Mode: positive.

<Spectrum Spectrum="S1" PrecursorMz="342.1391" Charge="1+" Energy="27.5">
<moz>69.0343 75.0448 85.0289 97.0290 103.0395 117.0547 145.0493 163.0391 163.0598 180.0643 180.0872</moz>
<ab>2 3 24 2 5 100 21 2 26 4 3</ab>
<annotation>"" "" "C4H5O2+" "" "C4H7O3+" "C5H9O3+" "C6H9O4+" "" "C6H11O5+" "" ""</annotation>
</Spectrum>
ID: Ion C12H24NO10+, likely [M+NH4]+ of C12H20O10; structure open. Confidence 0.97.

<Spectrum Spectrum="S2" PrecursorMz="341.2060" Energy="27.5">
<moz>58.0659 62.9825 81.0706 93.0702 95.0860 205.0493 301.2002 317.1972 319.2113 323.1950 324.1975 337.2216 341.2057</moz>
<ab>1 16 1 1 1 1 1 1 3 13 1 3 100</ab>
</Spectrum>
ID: No confident match or formula.

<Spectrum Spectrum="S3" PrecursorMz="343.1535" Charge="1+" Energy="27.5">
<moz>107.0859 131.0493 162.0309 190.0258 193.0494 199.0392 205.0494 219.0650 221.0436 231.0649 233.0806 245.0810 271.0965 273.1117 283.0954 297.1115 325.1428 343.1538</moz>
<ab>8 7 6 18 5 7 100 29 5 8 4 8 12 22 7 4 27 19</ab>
<annotation>"C8H11+" "C9H7O+" "" "C10H6O4+•" "C10H9O4+" "C12H7O3+" "C11H9O4+" "C12H11O4+" "" "C13H11O4+" "" "C14H13O4+ (C6H10O lost)" "C16H15O4+ (C4H8O lost)" "C16H17O4+ (C4H6O lost)" "" "" "C20H21O4+ (H2O lost)" "precursor"</annotation>
</Spectrum>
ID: Composition C20H23O5+; not identified further. Confidence 1.00.

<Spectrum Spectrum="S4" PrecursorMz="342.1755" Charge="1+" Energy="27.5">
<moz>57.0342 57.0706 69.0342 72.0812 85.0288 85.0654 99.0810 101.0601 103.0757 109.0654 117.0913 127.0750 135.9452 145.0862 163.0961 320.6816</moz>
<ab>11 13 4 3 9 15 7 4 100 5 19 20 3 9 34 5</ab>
<annotation>"C3H5O+" "C4H9+" "" "" "C4H5O2+" "C5H9O+" "C6H11O+" "C5H9O2+" "C5H11O2+" "C7H9O+" "C6H13O2+" "C7H11O2+" "" "C7H13O3+" "C7H15O4+" ""</annotation>
</Spectrum>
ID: Ion C13H28NO9+, likely [M+NH4]+ of C13H24O9; structure open. Likely class: Fatty Acyls. Confidence 0.96.

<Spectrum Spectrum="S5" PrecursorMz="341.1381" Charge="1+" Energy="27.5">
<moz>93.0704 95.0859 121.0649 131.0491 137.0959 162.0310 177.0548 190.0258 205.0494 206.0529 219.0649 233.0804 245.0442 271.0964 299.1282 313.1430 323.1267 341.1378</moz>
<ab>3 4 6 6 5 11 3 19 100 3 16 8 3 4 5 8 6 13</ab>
<annotation>"" "C7H11+" "C8H9O+" "C9H7O+" "C9H13O+" "C9H6O3+•" "" "C10H6O4+•" "C11H9O4+" "" "C12H11O4+" "C13H13O4+" "" "" "C18H19O4+ (C2H2O lost)" "C19H21O4+ (CO lost)" "C20H19O4+ (H2O lost)" "precursor"</annotation>
</Spectrum>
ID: Composition C20H21O5+; not identified further. Confidence 0.99.

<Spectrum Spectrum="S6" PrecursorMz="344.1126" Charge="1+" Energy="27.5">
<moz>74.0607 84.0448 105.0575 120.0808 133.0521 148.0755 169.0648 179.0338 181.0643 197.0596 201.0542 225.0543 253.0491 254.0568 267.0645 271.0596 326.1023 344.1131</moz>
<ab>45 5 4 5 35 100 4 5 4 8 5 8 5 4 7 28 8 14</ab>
<annotation>"C3H8NO+" "C4H6NO+" "" "C8H10N+" "C8H7NO+•" "C9H10NO+" "" "C9H7O4+" "" "C13H9O2+" "C12H9O3+" "C14H9O3+" "C15H9O4+ (C3H9NO2 lost)" "" "C16H11O4+ (C2H7NO2 lost)" "C15H11O5+ (C3H7NO lost)" "C18H16NO5+ (H2O lost)" "precursor"</annotation>
</Spectrum>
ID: Ion C18H18NO6+, likely [M+H]+ of C18H17NO6; structure open. Confidence 0.83.

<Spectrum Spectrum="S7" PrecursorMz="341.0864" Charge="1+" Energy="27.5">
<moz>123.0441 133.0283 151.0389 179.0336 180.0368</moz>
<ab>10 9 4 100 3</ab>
<annotation>"C7H7O2+" "C8H5O2+" "C8H7O3+" "C9H7O4+" ""</annotation>
</Spectrum>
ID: Putatively Esculin (C15H16O9, [M+H]+): O=c1ccc2cc(OC3OC(CO)C(O)C(O)C3O)c(O)cc2o1 Could also be Cichoriin (O=c1ccc2cc(O)c(OC3OC(CO)C(O)C(O)C3O)cc2o1). Class: Coumarins and derivatives.

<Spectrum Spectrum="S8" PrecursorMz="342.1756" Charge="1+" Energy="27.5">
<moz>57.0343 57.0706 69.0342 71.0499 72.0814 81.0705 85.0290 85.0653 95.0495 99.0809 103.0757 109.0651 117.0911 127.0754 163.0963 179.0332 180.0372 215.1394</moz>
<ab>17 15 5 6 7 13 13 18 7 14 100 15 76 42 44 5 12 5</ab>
<annotation>"C3H5O+" "C4H9+" "C4H5O+" "C4H7O+" "" "C6H9+" "C4H5O2+" "C5H9O+" "C6H7O+" "C6H11O+" "C5H11O2+" "C7H9O+" "C6H13O2+" "C7H11O2+" "C7H15O4+" "C9H7O4+" "" ""</annotation>
</Spectrum>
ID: Ion C13H28NO9+, likely [M+NH4]+ of C13H24O9; structure open. Confidence 0.92.

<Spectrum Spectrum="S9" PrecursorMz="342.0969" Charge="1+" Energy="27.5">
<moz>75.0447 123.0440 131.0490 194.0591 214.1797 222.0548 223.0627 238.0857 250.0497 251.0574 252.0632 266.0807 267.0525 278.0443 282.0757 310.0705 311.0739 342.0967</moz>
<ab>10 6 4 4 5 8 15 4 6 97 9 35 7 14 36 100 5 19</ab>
<annotation>"C3H7O2+" "C7H7O2+" "C9H7O+" "" "" "C14H8NO2+" "C14H9NO2+•" "" "C15H8NO3+ (C3H8O3 lost)" "C15H9NO3+•" "" "C16H12NO3+ (C2H4O3 lost)" "" "" "C16H12NO4+ (C2H4O2 lost)" "C17H12NO5+ (CH4O lost)" "" "precursor"</annotation>
</Spectrum>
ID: Ion C18H16NO6+, likely [M+H]+ of C18H15NO6; structure open. Confidence 0.83.

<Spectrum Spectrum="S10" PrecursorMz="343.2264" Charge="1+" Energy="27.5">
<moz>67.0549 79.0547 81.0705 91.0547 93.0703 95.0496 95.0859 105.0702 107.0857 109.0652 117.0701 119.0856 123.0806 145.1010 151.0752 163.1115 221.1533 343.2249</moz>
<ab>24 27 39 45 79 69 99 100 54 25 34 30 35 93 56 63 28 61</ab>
<annotation>"C5H7+" "C6H7+" "C6H9+" "C7H7+" "C7H9+" "C6H7O+" "C7H11+" "C8H9+" "C8H11+" "C7H9O+" "C9H9+" "C9H11+" "C8H11O+" "C11H13+" "C9H11O2+" "C11H15O+" "" "precursor"</annotation>
</Spectrum>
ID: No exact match. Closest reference: Tibolone, C#CC1(O)CCC2C3C(C)CC4=C(CCC(=O)C4)C3CCC21C ([M+H]+ 313.2162), shifted by +30.0106 (+CH2O). Formula C22H30O3, [M+H]+. The formula is firmer than the structure.

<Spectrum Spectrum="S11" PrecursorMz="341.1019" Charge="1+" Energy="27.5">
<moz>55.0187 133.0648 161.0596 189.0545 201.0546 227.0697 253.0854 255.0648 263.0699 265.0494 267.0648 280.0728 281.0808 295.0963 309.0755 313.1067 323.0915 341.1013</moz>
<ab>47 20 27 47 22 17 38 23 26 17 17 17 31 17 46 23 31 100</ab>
<annotation>"C3H3O+" "C9H9O+" "C10H9O2+" "C11H9O3+" "C12H9O3+" "C14H11O3+" "C16H13O3+ (C3H4O3 lost)" "C15H11O4+ (C4H6O2 lost)" "C17H11O3+ (C2H6O3 lost)" "C16H9O4+ (C3H8O2 lost)" "C16H11O4+ (C3H6O2 lost)" "C17H12O4+•" "C17H13O4+ (C2H4O2 lost)" "C18H15O4+ (CH2O2 lost)" "C18H13O5+ (CH4O lost)" "C18H17O5+ (CO lost)" "C19H15O5+ (H2O lost)" "precursor"</annotation>
</Spectrum>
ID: Composition C19H17O6+; not identified further. Confidence 1.00.

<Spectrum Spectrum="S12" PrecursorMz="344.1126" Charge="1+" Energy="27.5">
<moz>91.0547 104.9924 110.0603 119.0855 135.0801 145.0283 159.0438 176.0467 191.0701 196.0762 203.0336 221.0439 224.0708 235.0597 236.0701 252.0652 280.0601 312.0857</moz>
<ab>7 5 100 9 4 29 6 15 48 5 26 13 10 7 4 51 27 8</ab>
<annotation>"C7H7+" "" "C6H8NO+" "C9H11+" "C9H11O+" "C9H5O2+" "C10H7O2+" "C10H8O3+•" "C11H11O3+" "C13H10NO+" "C11H7O4+" "C11H9O5+" "C14H10NO2+" "C12H11O5+" "C15H10NO2+" "C15H10NO3+ (C3H8O3 lost)" "C16H10NO4+ (C2H8O2 lost)" "C17H14NO5+ (CH4O lost)"</annotation>
</Spectrum>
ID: Ion C18H18NO6+, likely [M+H]+ of C18H17NO6; structure open. Confidence 0.92.

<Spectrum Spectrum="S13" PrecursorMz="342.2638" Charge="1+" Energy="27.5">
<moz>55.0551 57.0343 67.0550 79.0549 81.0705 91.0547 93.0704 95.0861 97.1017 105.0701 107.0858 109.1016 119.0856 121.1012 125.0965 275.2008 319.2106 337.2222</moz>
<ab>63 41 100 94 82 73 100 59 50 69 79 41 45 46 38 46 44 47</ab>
<annotation>"C4H7+" "C3H5O+" "C5H7+" "C6H7+" "C6H9+" "C7H7+" "C7H9+" "C7H11+" "C7H13+" "C8H9+" "C8H11+" "C8H13+" "C9H11+" "C9H13+" "C8H13O+" "C18H27O2+ (CH9NO2 lost)" "" ""</annotation>
</Spectrum>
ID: Ion C19H36NO4+, likely [M+NH4]+ of C19H32O4; structure open. Confidence 0.95.

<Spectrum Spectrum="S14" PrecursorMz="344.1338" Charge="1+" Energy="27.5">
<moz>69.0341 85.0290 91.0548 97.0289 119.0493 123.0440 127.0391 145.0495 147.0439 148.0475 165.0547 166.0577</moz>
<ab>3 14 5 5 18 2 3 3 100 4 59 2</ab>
<annotation>"" "C4H5O2+" "C7H7+" "C5H5O2+" "C8H7O+" "" "" "" "C9H7O2+" "" "C9H9O3+" ""</annotation>
</Spectrum>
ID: Ion C15H22NO8+, likely [M+NH4]+ of C15H18O8; structure open. Confidence 0.99.
Structure candidates for C15H18O8 [M+NH4]+, most likely first: O=C(O)C=Cc1ccc(OC2OC(CO)C(O)C(O)C2O)cc1, p=0.30; Coumaroyl Hexoside, O=C(C=Cc1ccc(O)cc1)OC1OC(CO)C(O)C(O)C1O, p=0.08; O=C(O)C=Cc1ccccc1OC1OC(CO)C(O)C(O)C1O, p=0.05; none of these, p=0.57

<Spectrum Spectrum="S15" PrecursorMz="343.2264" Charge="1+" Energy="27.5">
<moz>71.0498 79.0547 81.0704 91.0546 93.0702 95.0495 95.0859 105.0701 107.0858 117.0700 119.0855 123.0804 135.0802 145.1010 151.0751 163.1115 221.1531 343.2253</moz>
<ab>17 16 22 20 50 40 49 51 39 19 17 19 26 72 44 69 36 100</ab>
<annotation>"C4H7O+" "C6H7+" "C6H9+" "C7H7+" "C7H9+" "C6H7O+" "C7H11+" "C8H9+" "C8H11+" "C9H9+" "C9H11+" "C8H11O+" "C9H11O+" "C11H13+" "C9H11O2+" "C11H15O+" "C14H21O2+" "precursor"</annotation>
</Spectrum>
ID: Composition C22H31O3+; not identified further. Confidence 1.00.

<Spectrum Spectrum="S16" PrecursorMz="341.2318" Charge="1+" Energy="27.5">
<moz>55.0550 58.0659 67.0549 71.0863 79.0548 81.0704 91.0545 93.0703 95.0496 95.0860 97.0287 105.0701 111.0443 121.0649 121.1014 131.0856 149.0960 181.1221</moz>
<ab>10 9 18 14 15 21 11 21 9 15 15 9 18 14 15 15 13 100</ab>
<annotation>"C4H7+" "" "C5H7+" "C5H11+" "C6H7+" "C6H9+" "C7H7+" "C7H9+" "C6H7O+" "C7H11+" "C5H5O2+" "C8H9+" "C6H7O2+" "C8H9O+" "C9H13+" "C10H11+" "C10H13O+" "C11H17O2+"</annotation>
</Spectrum>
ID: Composition C19H33O5+; not identified further. Confidence 0.97.

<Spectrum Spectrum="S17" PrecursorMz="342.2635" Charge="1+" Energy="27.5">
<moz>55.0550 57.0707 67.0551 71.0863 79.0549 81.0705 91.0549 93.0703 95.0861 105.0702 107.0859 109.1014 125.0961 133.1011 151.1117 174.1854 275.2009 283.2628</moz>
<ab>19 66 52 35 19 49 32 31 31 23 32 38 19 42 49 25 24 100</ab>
<annotation>"C4H7+" "C4H9+" "C5H7+" "C5H11+" "C6H7+" "C6H9+" "C7H7+" "C7H9+" "C7H11+" "C8H9+" "C8H11+" "C8H13+" "C8H13O+" "C10H13+" "C10H15O+" "C10H24NO+" "C18H27O2+ (CH9NO2 lost)" "C18H35O2+ (CHNO2 lost)"</annotation>
</Spectrum>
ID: Composition C19H36NO4+; not identified further. Confidence 0.99.

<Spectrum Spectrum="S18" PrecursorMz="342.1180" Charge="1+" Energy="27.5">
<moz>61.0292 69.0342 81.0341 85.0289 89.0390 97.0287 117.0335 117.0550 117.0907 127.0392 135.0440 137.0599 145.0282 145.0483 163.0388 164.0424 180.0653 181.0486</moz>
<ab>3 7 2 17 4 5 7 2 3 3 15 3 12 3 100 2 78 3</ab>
<annotation>"" "C4H5O+" "" "C4H5O2+" "" "C5H5O2+" "C8H5O+" "" "" "" "C8H7O2+" "" "C9H5O2+" "" "C9H7O3+" "" "C9H10NO3+" ""</annotation>
</Spectrum>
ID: Ion C15H20NO8+, likely [M+H]+ of C15H19NO8; structure open. Confidence 0.96.
Structure candidates for C15H19NO8 [M+H]+, most likely first: NC(=O)C=Cc1ccc(OC2OC(CO)C(O)C(O)C2O)c(O)c1, p=0.24; NC(=O)C=Cc1ccc(O)c(OC2OC(CO)C(O)C(O)C2O)c1 (in silico), p=0.13; none of these, p=0.63

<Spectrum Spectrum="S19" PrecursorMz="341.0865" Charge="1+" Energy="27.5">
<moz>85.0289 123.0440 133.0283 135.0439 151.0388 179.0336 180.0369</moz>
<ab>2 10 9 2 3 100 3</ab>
<annotation>"C4H5O2+" "C7H7O2+" "C8H5O2+" "C8H7O2+" "C8H7O3+" "C9H7O4+" ""</annotation>
</Spectrum>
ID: Esculin, C15H16O9, [M+H]+, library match (level 2). SMILES C1(Oc2cc3ccc(=O)oc3cc2O)OC(CO)C(O)C(O)C1O The isomer Cichoriin (O=c1ccc2cc(O)c(OC3OC(CO)C(O)C(O)C3O)cc2o1) fits about as well.

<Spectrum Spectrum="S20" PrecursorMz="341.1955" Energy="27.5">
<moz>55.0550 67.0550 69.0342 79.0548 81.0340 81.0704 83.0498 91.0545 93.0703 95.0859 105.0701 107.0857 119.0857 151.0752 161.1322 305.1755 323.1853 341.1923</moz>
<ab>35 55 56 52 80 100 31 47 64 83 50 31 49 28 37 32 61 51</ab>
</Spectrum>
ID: Unassigned.

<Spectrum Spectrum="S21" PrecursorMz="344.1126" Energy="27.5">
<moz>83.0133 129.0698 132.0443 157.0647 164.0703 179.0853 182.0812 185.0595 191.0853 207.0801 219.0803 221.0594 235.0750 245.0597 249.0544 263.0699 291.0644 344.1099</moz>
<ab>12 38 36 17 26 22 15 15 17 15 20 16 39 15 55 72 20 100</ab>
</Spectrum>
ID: No annotation.

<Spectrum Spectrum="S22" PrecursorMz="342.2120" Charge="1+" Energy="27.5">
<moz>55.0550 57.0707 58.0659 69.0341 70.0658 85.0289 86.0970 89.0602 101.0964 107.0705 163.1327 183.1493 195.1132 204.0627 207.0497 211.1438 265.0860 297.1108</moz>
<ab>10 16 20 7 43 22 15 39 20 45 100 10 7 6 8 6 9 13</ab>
<annotation>"C4H7+" "C4H9+" "" "C4H5O+" "" "C4H5O2+" "" "C4H9O2+" "C6H13O+" "C4H11O3+" "C8H19O3+" "" "" "" "" "" "" ""</annotation>
</Spectrum>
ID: Composition C14H32NO8+; not identified further. Likely class: Organooxygen compounds. Confidence 1.00.

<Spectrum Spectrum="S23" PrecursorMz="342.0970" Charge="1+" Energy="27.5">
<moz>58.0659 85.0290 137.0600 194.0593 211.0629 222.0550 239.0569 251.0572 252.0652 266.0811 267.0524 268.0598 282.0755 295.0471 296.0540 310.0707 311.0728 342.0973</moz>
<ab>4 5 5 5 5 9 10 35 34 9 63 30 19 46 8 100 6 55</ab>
<annotation>"C3H8N+" "C4H5O2+" "C8H9O2+" "C13H8NO+" "" "C14H8NO2+" "" "C15H9NO3+•" "C15H10NO3+ (C3H6O3 lost)" "C16H12NO3+ (C2H4O3 lost)" "C15H9NO4+•" "C15H10NO4+ (C3H6O2 lost)" "C16H12NO4+ (C2H4O2 lost)" "C16H9NO5+•" "" "C17H12NO5+ (CH4O lost)" "" "precursor"</annotation>
</Spectrum>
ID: Ion C18H16NO6+, likely [M+H]+ of C18H15NO6; structure open. Confidence 0.88.

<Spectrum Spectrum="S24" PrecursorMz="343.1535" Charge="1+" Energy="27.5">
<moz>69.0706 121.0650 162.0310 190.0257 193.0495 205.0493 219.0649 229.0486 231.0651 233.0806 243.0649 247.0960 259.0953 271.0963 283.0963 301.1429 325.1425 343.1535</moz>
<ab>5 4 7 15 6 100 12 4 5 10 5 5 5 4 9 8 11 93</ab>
<annotation>"C5H9+" "C8H9O+" "" "C10H6O4+•" "C10H9O4+" "C11H9O4+" "C12H11O4+" "" "C13H11O4+" "C13H13O4+" "C14H11O4+" "C14H15O4+ (C6H8O lost)" "" "" "C17H15O4+ (C3H8O lost)" "C18H21O4+ (C2H2O lost)" "C20H21O4+ (H2O lost)" "precursor"</annotation>
</Spectrum>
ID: Composition C20H23O5+; not identified further. Confidence 1.00.

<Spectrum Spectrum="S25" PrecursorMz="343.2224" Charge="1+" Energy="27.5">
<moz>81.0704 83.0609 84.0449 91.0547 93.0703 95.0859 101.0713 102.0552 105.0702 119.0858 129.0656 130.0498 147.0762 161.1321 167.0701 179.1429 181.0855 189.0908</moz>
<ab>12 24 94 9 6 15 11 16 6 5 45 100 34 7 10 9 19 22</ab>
<annotation>"C6H9+" "C4H7N2+" "C4H6NO+" "C7H7+" "C7H9+" "C7H11+" "C4H9N2O+" "C4H8NO2+" "C8H9+" "C9H11+" "C5H9N2O2+" "C5H8NO3+" "C5H11N2O3+" "C12H17+" "C9H11O3+" "C12H19O+" "C10H13O3+" ""</annotation>
</Spectrum>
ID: Ion C17H31N2O5+, likely [M+H]+ of C17H30N2O5; structure open. Likely class: Carboxylic acids and derivatives. Confidence 0.93.

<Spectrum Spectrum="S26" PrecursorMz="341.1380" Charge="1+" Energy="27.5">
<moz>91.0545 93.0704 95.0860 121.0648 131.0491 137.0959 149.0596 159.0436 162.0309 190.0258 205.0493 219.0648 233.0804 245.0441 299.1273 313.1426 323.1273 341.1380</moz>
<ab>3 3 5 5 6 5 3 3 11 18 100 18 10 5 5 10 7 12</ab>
<annotation>"" "" "C7H11+" "C8H9O+" "C9H7O+" "C9H13O+" "" "" "C9H6O3+•" "C10H6O4+•" "C11H9O4+" "C12H11O4+" "C13H13O4+" "C13H9O5+ (C7H12 lost)" "C18H19O4+ (C2H2O lost)" "C19H21O4+ (CO lost)" "C20H19O4+ (H2O lost)" "precursor"</annotation>
</Spectrum>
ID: Composition C20H21O5+; not identified further. Confidence 0.99.

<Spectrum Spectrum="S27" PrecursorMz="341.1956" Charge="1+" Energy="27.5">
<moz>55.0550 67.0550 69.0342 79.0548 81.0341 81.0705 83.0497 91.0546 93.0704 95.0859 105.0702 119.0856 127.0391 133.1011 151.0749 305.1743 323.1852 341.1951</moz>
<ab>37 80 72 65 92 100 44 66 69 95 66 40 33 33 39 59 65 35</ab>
<annotation>"C4H7+" "C5H7+" "C4H5O+" "C6H7+" "C5H5O+" "C6H9+" "C5H7O+" "C7H7+" "C7H9+" "C7H11+" "C8H9+" "C9H11+" "C6H7O3+" "C10H13+" "C9H11O2+" "C18H25O4+ (2 H2O lost)" "C18H27O5+ (H2O lost)" "precursor"</annotation>
</Spectrum>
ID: Composition C18H29O6+; not identified further. Confidence 0.96.

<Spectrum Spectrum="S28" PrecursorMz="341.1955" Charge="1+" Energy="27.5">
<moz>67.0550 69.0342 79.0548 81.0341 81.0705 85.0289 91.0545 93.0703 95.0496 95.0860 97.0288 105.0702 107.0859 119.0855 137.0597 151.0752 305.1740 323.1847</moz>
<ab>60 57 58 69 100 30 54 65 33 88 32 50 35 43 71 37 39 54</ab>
<annotation>"C5H7+" "C4H5O+" "C6H7+" "C5H5O+" "C6H9+" "C4H5O2+" "C7H7+" "C7H9+" "C6H7O+" "C7H11+" "C5H5O2+" "C8H9+" "C8H11+" "C9H11+" "C8H9O2+" "C9H11O2+" "C18H25O4+ (2 H2O lost)" "C18H27O5+ (H2O lost)"</annotation>
</Spectrum>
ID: Composition C18H29O6+; not identified further. Confidence 0.96.

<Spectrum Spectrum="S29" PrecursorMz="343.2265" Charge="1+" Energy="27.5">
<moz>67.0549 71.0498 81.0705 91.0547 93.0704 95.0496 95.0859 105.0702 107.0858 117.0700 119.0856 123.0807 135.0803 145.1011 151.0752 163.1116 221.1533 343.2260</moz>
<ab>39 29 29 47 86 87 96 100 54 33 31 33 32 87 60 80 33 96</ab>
<annotation>"C5H7+" "" "C6H9+" "C7H7+" "C7H9+" "C6H7O+" "C7H11+" "C8H9+" "C8H11+" "C9H9+" "C9H11+" "C8H11O+" "C9H11O+" "C11H13+" "C9H11O2+" "C11H15O+" "" "precursor"</annotation>
</Spectrum>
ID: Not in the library, but it fragments like Tibolone (C#CC1(O)CCC2C3C(C)CC4=C(CCC(=O)C4)C3CCC21C) offset by +30.0106 = +CH2O. Ion C22H31O3+, neutral C22H30O3. The formula is firmer than the structure.

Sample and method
Species named by the depositors: Clematis chinensis
Mass spectrometer: Q Exactive
Project: Reference metabolome of Clematis chinensis, several tissues, redundant spectra removed
